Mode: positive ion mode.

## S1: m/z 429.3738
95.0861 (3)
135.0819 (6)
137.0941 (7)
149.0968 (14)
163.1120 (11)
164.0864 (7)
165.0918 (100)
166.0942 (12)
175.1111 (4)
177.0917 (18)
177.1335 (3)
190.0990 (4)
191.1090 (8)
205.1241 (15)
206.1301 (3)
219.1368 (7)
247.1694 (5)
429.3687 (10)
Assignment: Ion formula C29H49O2+; adduct and structure open. Class: Prenol lipids. Estimated probability 0.98. Retention 10.1 min.
Candidates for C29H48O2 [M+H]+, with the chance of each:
  Cc1c(C)c2c(c(C)c1O)CCC(C)(C=CCC(C)CCCC(C)CCCC(C)C)O2 0.26
  not listed 0.74
Peak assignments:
  m/z 135.0819 C9H11O+
  m/z 149.0968 C10H13O+
  m/z 163.1120 C11H15O+
  m/z 165.0918 C10H13O2+
  m/z 177.0917 C11H13O2+
  m/z 191.1090 C12H15O2+
  m/z 205.1241 C13H17O2+
  m/z 247.1694 C16H23O2+ loss of C13H26

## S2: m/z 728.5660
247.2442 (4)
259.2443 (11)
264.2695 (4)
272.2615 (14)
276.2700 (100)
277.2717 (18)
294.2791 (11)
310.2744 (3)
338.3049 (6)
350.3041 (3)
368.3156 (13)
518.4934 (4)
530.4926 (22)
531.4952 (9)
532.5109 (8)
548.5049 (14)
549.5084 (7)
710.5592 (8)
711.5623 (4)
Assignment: [M+H]+ of HexCer 35:2;O3, C41H77NO9. Estimated probability 0.96. Retention 10.2 min.
Peak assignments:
  m/z 247.2442 C18H31+
  m/z 259.2443 C19H31+
  m/z 272.2615 C16H34NO2+
  m/z 276.2700 C19H34N+
  m/z 518.4934 C34H64NO2+
  m/z 532.5109 C35H66NO2+ loss of C6H12O7
  m/z 548.5049 C35H66NO3+ loss of C6H12O6
  m/z 710.5592 C41H76NO8+ loss of H2O

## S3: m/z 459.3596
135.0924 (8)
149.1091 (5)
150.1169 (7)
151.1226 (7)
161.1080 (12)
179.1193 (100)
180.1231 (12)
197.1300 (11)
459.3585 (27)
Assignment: Level 4: C28H46N2O3 | [M+H]+. Retention 8.9 min.
Peak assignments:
  m/z 135.0924 C8H11N2+
  m/z 149.1091 C9H13N2+
  m/z 161.1080 C10H13N2+
  m/z 179.1193 C10H15N2O+
  m/z 197.1300 C10H17N2O2+
  m/z 459.3585 precursor

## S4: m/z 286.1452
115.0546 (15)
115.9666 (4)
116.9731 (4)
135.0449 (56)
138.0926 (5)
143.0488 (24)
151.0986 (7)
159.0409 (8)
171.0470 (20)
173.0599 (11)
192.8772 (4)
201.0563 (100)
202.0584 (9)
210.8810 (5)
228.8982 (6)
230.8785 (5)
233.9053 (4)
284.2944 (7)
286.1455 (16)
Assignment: Level 2: Piperine | C17H19NO3 | [M+H]+ | C1CCCN(C(=O)C=CC=Cc2ccc3c(c2)OCO3)C1 A positional isomer or stereoisomer could give the same spectrum. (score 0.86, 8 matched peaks). Retention 10.5 min.
Peak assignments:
  m/z 115.0546 C9H7+ loss of C8H13NO3
  m/z 135.0449 C8H7O2+ loss of C9H13NO
  m/z 173.0599 C11H9O2+ from *C=CC=Cc1ccc2c(c1)OCO2
  m/z 201.0563 C12H9O3+ from *C(=O)C=CC=Cc1ccc2c(c1)OCO2
  m/z 286.1455 precursor

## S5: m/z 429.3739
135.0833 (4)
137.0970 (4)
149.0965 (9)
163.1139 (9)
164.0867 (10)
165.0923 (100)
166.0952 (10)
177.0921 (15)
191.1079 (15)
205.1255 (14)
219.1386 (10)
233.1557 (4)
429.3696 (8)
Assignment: Ion formula C29H49O2+; adduct and structure open. Class: Prenol lipids. Estimated probability 0.98. Retention 10.1 min.
Candidates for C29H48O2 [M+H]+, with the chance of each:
  Cc1c(C)c2c(c(C)c1O)CCC(C)(C=CCC(C)CCCC(C)CCCC(C)C)O2 0.26
  not listed 0.74
Peak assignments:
  m/z 137.0970 C9H13O+
  m/z 149.0965 C10H13O+
  m/z 163.1139 C11H15O+
  m/z 165.0923 C10H13O2+
  m/z 177.0921 C11H13O2+
  m/z 191.1079 C12H15O2+
  m/z 219.1386 C14H19O2+
  m/z 233.1557 C15H21O2+ loss of C14H28

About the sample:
Source given for the study: food metagenome
Mass spectrometer: maXis
Preparation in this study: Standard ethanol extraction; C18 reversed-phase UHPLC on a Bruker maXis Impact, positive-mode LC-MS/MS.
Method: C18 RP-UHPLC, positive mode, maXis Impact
Extract: ethanol
Material: Truffle & Salt
Project: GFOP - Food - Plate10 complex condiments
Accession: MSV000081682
